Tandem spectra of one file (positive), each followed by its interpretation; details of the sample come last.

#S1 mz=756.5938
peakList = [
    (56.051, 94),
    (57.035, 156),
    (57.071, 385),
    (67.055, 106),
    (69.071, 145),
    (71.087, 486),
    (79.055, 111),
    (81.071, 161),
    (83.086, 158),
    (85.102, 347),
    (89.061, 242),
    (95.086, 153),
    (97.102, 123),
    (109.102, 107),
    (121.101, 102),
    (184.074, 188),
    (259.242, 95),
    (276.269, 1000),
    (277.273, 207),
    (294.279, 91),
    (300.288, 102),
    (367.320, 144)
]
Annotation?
[M+H]+ of HexCer 37:2;O3, C43H81NO9. Confidence 0.91. Eluted at 864 s.

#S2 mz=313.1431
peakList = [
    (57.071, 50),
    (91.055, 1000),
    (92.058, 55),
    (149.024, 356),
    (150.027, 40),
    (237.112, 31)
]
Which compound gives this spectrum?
[M+H]+ of C19H20O4: Benzyl butyl phthalate, CCCCOC(=O)c1ccccc1C(=O)OCc1ccccc1, or an isomer much like it. Likely class: Benzene and substituted derivatives. Confidence 0.94. Eluted at 866 s.
Candidates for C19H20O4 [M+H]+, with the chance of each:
Benzyl butyl phthalate, CCCCOC(=O)c1ccccc1C(=O)OCc1ccccc1 (0.46)
something else (0.54)

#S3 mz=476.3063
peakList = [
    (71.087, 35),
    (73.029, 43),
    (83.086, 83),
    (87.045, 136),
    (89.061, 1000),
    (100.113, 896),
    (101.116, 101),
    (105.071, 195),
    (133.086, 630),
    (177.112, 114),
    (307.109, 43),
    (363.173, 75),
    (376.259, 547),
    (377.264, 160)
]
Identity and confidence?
Ion formula C20H46NO11+; adduct and structure open. Likely class: Organooxygen compounds. Confidence 0.91. Eluted at 866 s.

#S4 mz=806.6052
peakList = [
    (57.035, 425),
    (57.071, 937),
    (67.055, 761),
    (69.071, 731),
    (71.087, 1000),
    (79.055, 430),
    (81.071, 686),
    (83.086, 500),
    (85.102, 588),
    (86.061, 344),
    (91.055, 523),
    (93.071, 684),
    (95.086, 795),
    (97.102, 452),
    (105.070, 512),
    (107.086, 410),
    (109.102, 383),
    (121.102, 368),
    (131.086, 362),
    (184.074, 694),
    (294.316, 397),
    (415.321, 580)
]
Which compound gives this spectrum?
Ion formula probably C47H85NO7P+. Another ion of the same compound would help confirm this. Confidence 0.81. Eluted at 868 s.

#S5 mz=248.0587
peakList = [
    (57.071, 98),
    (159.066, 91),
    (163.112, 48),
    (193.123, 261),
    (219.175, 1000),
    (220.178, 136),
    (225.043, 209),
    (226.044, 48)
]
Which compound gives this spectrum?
No confident match or formula. Eluted at 873 s.

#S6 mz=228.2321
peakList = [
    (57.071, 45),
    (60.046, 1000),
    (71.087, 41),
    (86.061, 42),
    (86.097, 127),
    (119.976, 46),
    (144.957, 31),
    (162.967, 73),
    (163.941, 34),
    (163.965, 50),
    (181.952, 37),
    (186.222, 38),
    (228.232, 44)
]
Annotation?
Ion C14H30NO+, likely [M+H]+ of C14H29NO; structure open. Confidence 0.96. Eluted at 875 s.

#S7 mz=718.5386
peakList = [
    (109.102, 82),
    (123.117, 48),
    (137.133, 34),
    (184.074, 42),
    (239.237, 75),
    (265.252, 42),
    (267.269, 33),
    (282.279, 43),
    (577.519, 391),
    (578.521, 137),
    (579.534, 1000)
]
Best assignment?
[M+H]+ of PE 34:1, C39H76NO8P (rule-based lipid annotation). Eluted at 887 s.

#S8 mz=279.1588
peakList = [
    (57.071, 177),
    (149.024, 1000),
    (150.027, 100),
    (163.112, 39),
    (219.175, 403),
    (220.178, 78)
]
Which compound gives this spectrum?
Ion C16H23O4+, likely [M+H]+ of C16H22O4; structure open. Likely class: Benzene and substituted derivatives. Confidence 0.95. Eluted at 888 s.
Candidates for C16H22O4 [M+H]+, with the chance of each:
Diisobutyl phthalate, CC(C)COC(=O)c1ccccc1C(=O)OCC(C)C (0.37)
Dibutyl phthalate, CCCCOC(=O)c1ccccc1C(=O)OCCCC (0.12)
Octyl hydrogen phthalate, CCCCCCCCOC(=O)c1ccccc1C(=O)O (0.04)
something else (0.47)

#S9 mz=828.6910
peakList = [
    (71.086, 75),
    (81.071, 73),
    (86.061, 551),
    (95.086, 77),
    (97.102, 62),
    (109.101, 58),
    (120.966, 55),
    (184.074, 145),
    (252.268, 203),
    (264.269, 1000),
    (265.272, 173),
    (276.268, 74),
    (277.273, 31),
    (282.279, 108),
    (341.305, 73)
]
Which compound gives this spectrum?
[M+H]+ of HexCer 42:1;O3, C48H93NO9. Confidence 0.90. Eluted at 894 s.

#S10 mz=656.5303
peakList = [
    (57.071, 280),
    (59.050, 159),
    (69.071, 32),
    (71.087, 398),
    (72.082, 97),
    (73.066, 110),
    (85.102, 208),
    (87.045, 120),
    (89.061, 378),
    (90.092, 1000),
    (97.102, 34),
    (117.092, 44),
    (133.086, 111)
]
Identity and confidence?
Ion formula C34H74NO10+; adduct and structure open. Likely class: Organooxygen compounds. Confidence 0.99. Eluted at 895 s.

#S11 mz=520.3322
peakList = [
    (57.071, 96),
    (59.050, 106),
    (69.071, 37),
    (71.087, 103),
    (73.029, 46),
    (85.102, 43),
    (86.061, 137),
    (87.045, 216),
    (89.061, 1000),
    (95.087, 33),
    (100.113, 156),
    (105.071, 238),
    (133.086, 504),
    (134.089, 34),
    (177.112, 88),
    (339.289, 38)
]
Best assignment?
Ion formula C22H50NO12+; adduct and structure open. Likely class: Organooxygen compounds. Confidence 0.98. Eluted at 895 s.

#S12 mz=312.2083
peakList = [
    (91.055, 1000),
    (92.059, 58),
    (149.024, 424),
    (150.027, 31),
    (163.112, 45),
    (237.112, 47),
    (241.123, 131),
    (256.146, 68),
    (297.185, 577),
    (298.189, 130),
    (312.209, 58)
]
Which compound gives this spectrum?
No annotation. Eluted at 905 s.

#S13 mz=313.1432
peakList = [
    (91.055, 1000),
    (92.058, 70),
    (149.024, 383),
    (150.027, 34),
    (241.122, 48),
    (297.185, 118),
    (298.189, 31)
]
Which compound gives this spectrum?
Ion formula C19H21O4+; adduct and structure open. Likely class: Benzene and substituted derivatives. Confidence 1.00. Eluted at 908 s.

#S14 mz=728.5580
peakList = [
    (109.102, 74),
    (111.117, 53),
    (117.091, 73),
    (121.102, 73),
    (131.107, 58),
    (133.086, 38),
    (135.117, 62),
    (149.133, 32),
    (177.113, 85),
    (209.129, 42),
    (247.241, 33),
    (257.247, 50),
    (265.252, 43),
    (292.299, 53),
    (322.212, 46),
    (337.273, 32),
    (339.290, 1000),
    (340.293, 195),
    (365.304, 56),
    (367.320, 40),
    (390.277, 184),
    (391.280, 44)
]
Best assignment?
Ion C41H79NO7P+, likely [M+H]+ of C41H78NO7P; structure open. Likely class: Glycerophospholipids. Confidence 0.94. Eluted at 909 s.

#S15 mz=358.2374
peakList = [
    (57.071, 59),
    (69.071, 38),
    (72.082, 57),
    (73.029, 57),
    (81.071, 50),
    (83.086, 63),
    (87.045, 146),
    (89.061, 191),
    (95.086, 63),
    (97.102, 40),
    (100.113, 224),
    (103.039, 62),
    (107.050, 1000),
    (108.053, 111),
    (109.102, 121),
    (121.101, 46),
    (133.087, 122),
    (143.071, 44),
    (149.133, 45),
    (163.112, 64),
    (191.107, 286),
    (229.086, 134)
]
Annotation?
Ion formula C22H32NO3+; adduct and structure open. Confidence 1.00. Eluted at 912 s.

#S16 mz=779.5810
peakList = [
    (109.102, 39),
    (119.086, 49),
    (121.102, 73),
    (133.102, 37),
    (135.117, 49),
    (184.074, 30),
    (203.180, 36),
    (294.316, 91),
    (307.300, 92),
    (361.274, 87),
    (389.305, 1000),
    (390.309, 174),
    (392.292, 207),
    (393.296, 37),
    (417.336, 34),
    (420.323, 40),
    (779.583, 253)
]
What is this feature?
Not annotated. Eluted at 916 s.

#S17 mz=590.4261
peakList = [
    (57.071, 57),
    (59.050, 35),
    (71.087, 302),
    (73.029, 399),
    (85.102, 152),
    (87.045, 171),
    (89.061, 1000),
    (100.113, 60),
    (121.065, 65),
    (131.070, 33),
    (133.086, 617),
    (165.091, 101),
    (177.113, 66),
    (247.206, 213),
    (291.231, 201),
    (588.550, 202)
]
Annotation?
Ion formula C31H60NO9+; adduct and structure open. Likely class: Phenol ethers. Confidence 1.00. Eluted at 916 s.

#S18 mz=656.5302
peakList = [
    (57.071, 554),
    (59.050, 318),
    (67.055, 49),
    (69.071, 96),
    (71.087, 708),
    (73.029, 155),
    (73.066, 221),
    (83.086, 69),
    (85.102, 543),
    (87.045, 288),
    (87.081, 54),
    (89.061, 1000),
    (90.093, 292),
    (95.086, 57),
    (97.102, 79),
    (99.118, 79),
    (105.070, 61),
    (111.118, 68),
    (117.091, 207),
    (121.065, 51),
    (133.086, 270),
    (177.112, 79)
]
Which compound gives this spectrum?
Ion formula C34H74NO10+; adduct and structure open. Likely class: Organooxygen compounds. Confidence 1.00. Eluted at 917 s.

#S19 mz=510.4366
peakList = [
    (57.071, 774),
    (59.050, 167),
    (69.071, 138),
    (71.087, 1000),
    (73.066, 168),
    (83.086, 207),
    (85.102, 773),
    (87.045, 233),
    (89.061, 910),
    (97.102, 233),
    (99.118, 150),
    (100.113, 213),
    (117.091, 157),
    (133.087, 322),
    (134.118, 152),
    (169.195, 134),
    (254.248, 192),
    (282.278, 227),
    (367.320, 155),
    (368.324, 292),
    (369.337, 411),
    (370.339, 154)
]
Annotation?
Ion formula C27H60NO7+; adduct and structure open. Likely class: Organooxygen compounds. Confidence 0.97. Eluted at 927 s.

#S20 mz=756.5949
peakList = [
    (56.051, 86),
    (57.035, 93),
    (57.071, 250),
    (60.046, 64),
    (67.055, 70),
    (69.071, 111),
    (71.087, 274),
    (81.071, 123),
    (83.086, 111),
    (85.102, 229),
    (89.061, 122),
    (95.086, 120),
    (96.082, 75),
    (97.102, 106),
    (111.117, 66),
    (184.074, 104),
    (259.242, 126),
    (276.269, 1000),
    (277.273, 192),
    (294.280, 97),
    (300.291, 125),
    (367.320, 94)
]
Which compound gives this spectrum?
[M+H]+ of HexCer 37:2;O3, C43H81NO9. Confidence 0.91. Eluted at 929 s.

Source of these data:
MS platform: Q Exactive
Run type: blank
Title: Fusarium
Repository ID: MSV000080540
